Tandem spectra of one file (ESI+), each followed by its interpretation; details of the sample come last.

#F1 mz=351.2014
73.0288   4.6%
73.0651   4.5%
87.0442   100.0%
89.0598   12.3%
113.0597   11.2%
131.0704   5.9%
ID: C16H31O8+; most likely C16H30O8 as [M+H]+. No structure assigned. Retention 142 s.
Peaks:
- m/z 73.0288 C3H5O2+
- m/z 73.0651 C4H9O+
- m/z 87.0442 C4H7O2+
- m/z 89.0598 C4H9O2+
- m/z 113.0597 C6H9O2+
- m/z 131.0704 C6H11O3+

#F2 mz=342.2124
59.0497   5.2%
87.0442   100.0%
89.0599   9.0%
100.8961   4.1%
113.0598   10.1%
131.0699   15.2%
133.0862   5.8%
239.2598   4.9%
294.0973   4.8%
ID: C14H32NO8+; most likely C14H28O8 as [M+NH4]+. No structure assigned. Retention 119 s.
Ranked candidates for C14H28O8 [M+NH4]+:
- formylmethyl hexaethylene glycol, O=CCOCCOCCOCCOCCOCCOCCO 0.34
- O=C(O)CCCOCCOCCOCCOCCOCCO (in silico) 0.05
- something else 0.61
Peaks:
- m/z 59.0497 C3H7O+
- m/z 87.0442 C4H7O2+
- m/z 89.0599 C4H9O2+
- m/z 113.0598 C6H9O2+
- m/z 131.0699 C6H11O3+
- m/z 133.0862 C6H13O3+

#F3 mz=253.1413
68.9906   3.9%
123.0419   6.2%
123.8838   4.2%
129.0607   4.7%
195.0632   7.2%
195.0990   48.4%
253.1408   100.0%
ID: Composition C12H22NaO4+; not identified further. Retention 155 s.
Peaks:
- m/z 123.0419 C5H8NaO2+
- m/z 195.0632 C8H12NaO4+ (C4H10 lost)
- m/z 195.0990 C9H16NaO3+ (C3H6O lost)
- m/z 253.1408 C12H22NaO4+ precursor

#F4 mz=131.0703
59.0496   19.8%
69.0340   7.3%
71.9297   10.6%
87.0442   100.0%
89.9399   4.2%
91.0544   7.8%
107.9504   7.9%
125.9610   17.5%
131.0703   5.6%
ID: Composition C6H11O3+; not identified further. Another ion of the same compound would help confirm this. Retention 172 s.
Peaks:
- m/z 59.0496 C3H7O+ (C3H4O2 lost)
- m/z 69.0340 C4H5O+ (C2H6O2 lost)
- m/z 87.0442 C4H7O2+ (C2H4O lost)
- m/z 131.0703 C6H11O3+ precursor

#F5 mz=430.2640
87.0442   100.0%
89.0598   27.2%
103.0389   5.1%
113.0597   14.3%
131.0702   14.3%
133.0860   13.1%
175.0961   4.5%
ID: C18H40NO10+; most likely C18H36O10 as [M+NH4]+. No structure assigned. Retention 152 s.
Ranked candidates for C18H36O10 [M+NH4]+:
- CC(=O)OCCOCCOCCOCCOCCOCCOCCOCCO (in silico) 0.19
- OCCOCCOCCOC=COCCOCCOCCOCCOCCO 0.04
- something else 0.77
Peaks:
- m/z 87.0442 C4H7O2+
- m/z 89.0598 C4H9O2+
- m/z 103.0389 C4H7O3+
- m/z 113.0597 C6H9O2+
- m/z 131.0702 C6H11O3+
- m/z 133.0860 C6H13O3+
- m/z 175.0961 C8H15O4+

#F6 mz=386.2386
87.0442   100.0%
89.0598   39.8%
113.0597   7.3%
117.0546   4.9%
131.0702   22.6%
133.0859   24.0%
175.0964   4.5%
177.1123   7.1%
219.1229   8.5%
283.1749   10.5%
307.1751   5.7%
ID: C16H36NO9+; most likely C16H32O9 as [M+NH4]+. No structure assigned. Retention 162 s.
Ranked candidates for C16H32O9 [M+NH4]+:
- COC(=O)CCOCCOCCOCCOCCOCCOCCO 0.13
- something else 0.87
Peaks:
- m/z 87.0442 C4H7O2+
- m/z 89.0598 C4H9O2+
- m/z 113.0597 C6H9O2+
- m/z 117.0546 C5H9O3+
- m/z 131.0702 C6H11O3+
- m/z 133.0859 C6H13O3+
- m/z 175.0964 C8H15O4+
- m/z 177.1123 C8H17O4+
- m/z 283.1749 C12H27O7+
- m/z 307.1751 C14H27O7+ (C2H9NO2 lost)

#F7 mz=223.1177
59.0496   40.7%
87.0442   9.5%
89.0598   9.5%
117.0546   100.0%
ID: C9H19O6+; most likely C9H18O6 as [M+H]+. No structure assigned. Retention 68 s.
Ranked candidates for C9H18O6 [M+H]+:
- methyl 2-[2-[2-(2-hydroxyethoxy)ethoxy]ethoxy]acetate, COC(=O)COCCOCCOCCO 0.22
- 2-[2-(2-hydroxyethoxy)ethoxy]ethyl 2-methoxyacetate, COCC(=O)OCCOCCOCCO 0.12
- something else 0.66
Peaks:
- m/z 59.0496 C3H7O+
- m/z 87.0442 C4H7O2+
- m/z 89.0598 C4H9O2+
- m/z 117.0546 C5H9O3+

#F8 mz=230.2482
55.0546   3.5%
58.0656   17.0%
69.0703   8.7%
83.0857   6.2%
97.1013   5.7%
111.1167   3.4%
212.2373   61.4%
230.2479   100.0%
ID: C14H32NO+; most likely C14H31NO as [M+H]+. No structure assigned. Retention 248 s.
Peaks:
- m/z 55.0546 C4H7+
- m/z 58.0656 C3H8N+
- m/z 69.0703 C5H9+
- m/z 83.0857 C6H11+
- m/z 97.1013 C7H13+
- m/z 111.1167 C8H15+
- m/z 212.2373 C14H30N+ (H2O lost)
- m/z 230.2479 C14H32NO+ precursor

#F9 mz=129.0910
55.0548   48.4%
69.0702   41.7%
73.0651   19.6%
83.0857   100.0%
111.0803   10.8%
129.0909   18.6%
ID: C7H13O2+; most likely C7H12O2 as [M+H]+. No structure assigned. Likely class: Lactones. Retention 128 s.
Ranked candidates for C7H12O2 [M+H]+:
- CCC1CCCC(=O)O1 0.04
- 4-butan-2-yloxetan-2-one, CCC(C)C1CC(=O)O1 0.04
- CC1CCC(=O)OC1C 0.04
- something else 0.88
Peaks:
- m/z 55.0548 C4H7+ (C3H6O2 lost)
- m/z 69.0702 C5H9+ (C2H4O2 lost)
- m/z 73.0651 C4H9O+ (C3H4O lost)
- m/z 83.0857 C6H11+ (CH2O2 lost)
- m/z 111.0803 C7H11O+ (H2O lost)
- m/z 129.0909 C7H13O2+ precursor

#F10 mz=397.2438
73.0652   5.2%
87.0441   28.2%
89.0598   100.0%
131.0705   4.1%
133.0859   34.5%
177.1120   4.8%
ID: Best ion formula, uncertain: C18H37O9+. Retention 188 s.
Ranked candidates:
- Nonaethylene glycol, OCCOCCOCCOCCOCCOCCOCCOCCOCCO as [M+H-H2O]+ 0.29
- C=COCCOCCOCCOCCOCCOCCOCCOCCO as [M+H]+ 0.23
- 1,4,7,10,13,16,19,22,25-nonaoxacycloheptacosane, C1COCCOCCOCCOCCOCCOCCOCCOCCO1 as [M+H]+ 0.11
- CCOCCOCCOCCOCCOCCOCCOCCC(=O)OC as [M+H]+ 0.06
- something else 0.31
Peaks:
- m/z 73.0652 C4H9O+
- m/z 87.0441 C4H7O2+
- m/z 89.0598 C4H9O2+
- m/z 131.0705 C6H11O3+
- m/z 133.0859 C6H13O3+
- m/z 177.1120 C8H17O4+

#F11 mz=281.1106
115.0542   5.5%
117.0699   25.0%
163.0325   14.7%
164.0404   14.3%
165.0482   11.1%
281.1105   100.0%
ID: Composition C17H17N2S+; not identified further. Retention 220 s.
Peaks:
- m/z 115.0542 C9H7+
- m/z 117.0699 C9H9+
- m/z 163.0325 C8H7N2S+
- m/z 164.0404 C8H8N2S+•
- m/z 165.0482 C8H9N2S+
- m/z 281.1105 C17H17N2S+ precursor

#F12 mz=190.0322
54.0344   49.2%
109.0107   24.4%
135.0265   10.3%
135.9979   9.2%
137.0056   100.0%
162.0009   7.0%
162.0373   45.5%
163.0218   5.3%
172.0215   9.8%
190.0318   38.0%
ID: Composition C10H8NOS+; not identified further. Retention 122 s.
Peaks:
- m/z 54.0344 C3H4N+
- m/z 109.0107 C6H5S+ (C4H3NO lost)
- m/z 135.0265 C8H7S+ (C2HNO lost)
- m/z 137.0056 C7H5OS+ (C3H3N lost)
- m/z 162.0373 C9H8NS+ (CO lost)
- m/z 163.0218 C9H7OS+ (HCN lost)
- m/z 172.0215 C10H6NS+ (H2O lost)
- m/z 190.0318 C10H8NOS+ precursor

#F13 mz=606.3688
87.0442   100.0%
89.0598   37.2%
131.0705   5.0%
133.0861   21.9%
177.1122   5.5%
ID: C26H56NO14+; most likely C26H52O14 as [M+NH4]+. No structure assigned. Likely class: Carboxylic acids and derivatives. Retention 202 s.
Ranked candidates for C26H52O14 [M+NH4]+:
- CC(=O)OCCOCCOCCOCCOCCOCCOCCOCCOCCOCCOCCOCCO (in silico) 0.23
- something else 0.77
Peaks:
- m/z 87.0442 C4H7O2+
- m/z 89.0598 C4H9O2+
- m/z 131.0705 C6H11O3+
- m/z 133.0861 C6H13O3+
- m/z 177.1122 C8H17O4+

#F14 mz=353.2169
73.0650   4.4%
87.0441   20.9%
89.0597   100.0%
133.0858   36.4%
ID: Composition C16H33O8+; not identified further. Retention 188 s.
Ranked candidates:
- Octaethylene glycol, OCCOCCOCCOCCOCCOCCOCCOCCO as [M+H-H2O]+ 0.40
- 1,4,7,10,13,16,19,22-octaoxacyclotetracosane, C1COCCOCCOCCOCCOCCOCCOCCO1 as [M+H]+ 0.39
- something else 0.21
Peaks:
- m/z 73.0650 C4H9O+
- m/z 87.0441 C4H7O2+
- m/z 89.0597 C4H9O2+
- m/z 133.0858 C6H13O3+

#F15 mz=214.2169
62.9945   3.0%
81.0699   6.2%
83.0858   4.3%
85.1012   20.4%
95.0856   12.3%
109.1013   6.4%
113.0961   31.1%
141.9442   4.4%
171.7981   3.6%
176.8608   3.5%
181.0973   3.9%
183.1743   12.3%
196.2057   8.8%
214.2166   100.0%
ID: C13H28NO+; most likely C13H27NO as [M+H]+. No structure assigned. Retention 240 s.
Ranked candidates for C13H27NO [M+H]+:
- CCCCCCC(=O)CCCCCNC (in silico) 0.11
- something else 0.89
Peaks:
- m/z 81.0699 C6H9+
- m/z 83.0858 C6H11+
- m/z 85.1012 C6H13+
- m/z 95.0856 C7H11+
- m/z 109.1013 C8H13+
- m/z 113.0961 C7H13O+
- m/z 183.1743 C12H23O+ (CH5N lost)
- m/z 196.2057 C13H26N+ (H2O lost)
- m/z 214.2166 C13H28NO+ precursor

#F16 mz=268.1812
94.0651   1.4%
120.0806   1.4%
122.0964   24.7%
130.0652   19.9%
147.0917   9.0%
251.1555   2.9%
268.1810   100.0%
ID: C17H22N3+; most likely C17H21N3 as [M+H]+. No structure assigned. Likely class: Benzene and substituted derivatives. Retention 238 s.
Peaks:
- m/z 94.0651 C6H8N+
- m/z 120.0806 C8H10N+
- m/z 122.0964 C8H12N+
- m/z 130.0652 C9H8N+
- m/z 147.0917 C9H11N2+
- m/z 268.1810 C17H22N3+ precursor

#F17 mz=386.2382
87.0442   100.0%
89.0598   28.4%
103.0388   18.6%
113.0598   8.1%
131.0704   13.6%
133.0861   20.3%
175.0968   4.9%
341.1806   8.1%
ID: C16H36NO9+; most likely C16H32O9 as [M+NH4]+. No structure assigned. Retention 137 s.
Ranked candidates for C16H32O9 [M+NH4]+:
- CCOC(=O)COCCOCCOCCOCCOCCOCCO 0.11
- OCCOCCOCCOC=COCCOCCOCCOCCO (in silico) 0.03
- something else 0.86
Peaks:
- m/z 87.0442 C4H7O2+
- m/z 89.0598 C4H9O2+
- m/z 103.0388 C4H7O3+
- m/z 113.0598 C6H9O2+
- m/z 131.0704 C6H11O3+
- m/z 133.0861 C6H13O3+
- m/z 175.0968 C8H15O4+
- m/z 341.1806 C14H29O9+ (C2H7N lost)

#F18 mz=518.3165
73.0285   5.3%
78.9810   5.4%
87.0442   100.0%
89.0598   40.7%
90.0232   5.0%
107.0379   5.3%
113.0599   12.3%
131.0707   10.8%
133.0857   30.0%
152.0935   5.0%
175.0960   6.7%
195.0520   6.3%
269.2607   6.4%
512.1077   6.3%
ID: C22H48NO12+; most likely C22H44O12 as [M+NH4]+. No structure assigned. Likely class: Carboxylic acids and derivatives. Retention 170 s.
Ranked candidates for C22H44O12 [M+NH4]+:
- CC(=O)OCCOCCOCCOCCOCCOCCOCCOCCOCCOCCO (in silico) 0.21
- COC(=O)CCOCCOCCOCCOCCOCCOCCOCCOCCOCCO 0.03
- something else 0.76
Peaks:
- m/z 73.0285 C3H5O2+
- m/z 87.0442 C4H7O2+
- m/z 89.0598 C4H9O2+
- m/z 113.0599 C6H9O2+
- m/z 131.0707 C6H11O3+
- m/z 133.0857 C6H13O3+
- m/z 175.0960 C8H15O4+

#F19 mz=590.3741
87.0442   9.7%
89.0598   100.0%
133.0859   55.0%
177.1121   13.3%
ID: C26H56NO13+; most likely C26H52O13 as [M+NH4]+. No structure assigned. Retention 177 s.
Ranked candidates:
- CC(C)(C)OC(=O)COCCOCCOCCOCCOCCOCCOCCOCCOCCOCCO as [M+NH4]+ 0.19
- NCCOCCOCCOCCOCCOCCOCCOCCOCCOCCOCCOCCOCCO as [M+H]+ 0.07
- CCOCCOCCOCCOCCOCCOCCOCCOCCOCCOCCOCCC(=O)OC as [M+NH4]+ 0.05
- OCCOCCOCCOCCOCCOCCNCCOCCOCCOCCOCCOCCOCCO as [M+H]+ 0.04
- C1COCCOCCOCCOCCOCCOCCOCCOCCOCCOCCOCCOCCO1 as [M+NH4]+ 0.04
- something else 0.61
Peaks:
- m/z 87.0442 C4H7O2+
- m/z 89.0598 C4H9O2+
- m/z 133.0859 C6H13O3+
- m/z 177.1121 C8H17O4+

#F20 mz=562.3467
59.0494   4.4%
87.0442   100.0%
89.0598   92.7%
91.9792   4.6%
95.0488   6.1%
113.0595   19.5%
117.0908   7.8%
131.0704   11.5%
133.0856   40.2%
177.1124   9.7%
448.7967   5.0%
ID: C24H52NO13+; most likely C24H48O13 as [M+NH4]+. No structure assigned. Likely class: Organooxygen compounds. Retention 190 s.
Ranked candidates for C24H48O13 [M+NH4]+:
- CC(=O)OCCOCCOCCOCCOCCOCCOCCOCCOCCOCCOCCO (in silico) 0.22
- something else 0.78
Peaks:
- m/z 59.0494 C3H7O+
- m/z 87.0442 C4H7O2+
- m/z 89.0598 C4H9O2+
- m/z 95.0488 C6H7O+
- m/z 113.0595 C6H9O2+
- m/z 117.0908 C6H13O2+
- m/z 131.0704 C6H11O3+
- m/z 133.0856 C6H13O3+
- m/z 177.1124 C8H17O4+

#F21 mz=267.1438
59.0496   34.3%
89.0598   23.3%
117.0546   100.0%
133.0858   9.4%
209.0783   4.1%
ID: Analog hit: 2,5,8,11,14-Pentaoxahexadecan-16-ol | COCCOCCOCCOCCOCCO | [M+H]+ | delta +13.9793 | +O -H2. Ion C11H23O7+, neutral C11H22O7. Probably CH2 oxidized to a carbonyl; the site is not known. The formula is firmer than the structure. Retention 126 s.
Peaks:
- m/z 59.0496 C3H7O+
- m/z 89.0598 C4H9O2+
- m/z 117.0546 C5H9O3+
- m/z 133.0858 C6H13O3+

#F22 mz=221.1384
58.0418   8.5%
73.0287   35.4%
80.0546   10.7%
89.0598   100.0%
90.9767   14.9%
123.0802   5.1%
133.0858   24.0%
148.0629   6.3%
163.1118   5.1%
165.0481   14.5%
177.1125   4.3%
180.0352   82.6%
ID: C10H21O5+; most likely C10H20O5 as [M+H]+. No structure assigned. Retention 213 s.
Ranked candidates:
- 15-Crown-5, C1COCCOCCOCCOCCO1 as [M+H]+ 0.42
- pentaethylene glycol, OCCOCCOCCOCCOCCO as [M+H-H2O]+ 0.04
- something else 0.54
Peaks:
- m/z 73.0287 C3H5O2+
- m/z 89.0598 C4H9O2+
- m/z 123.0802 C8H11O+ (C2H10O4 lost)
- m/z 133.0858 C6H13O3+ (C4H8O2 lost)
- m/z 177.1125 C8H17O4+ (C2H4O lost)

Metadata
Source given for the study: environmental samples
Instrument: Q Exactive
Method: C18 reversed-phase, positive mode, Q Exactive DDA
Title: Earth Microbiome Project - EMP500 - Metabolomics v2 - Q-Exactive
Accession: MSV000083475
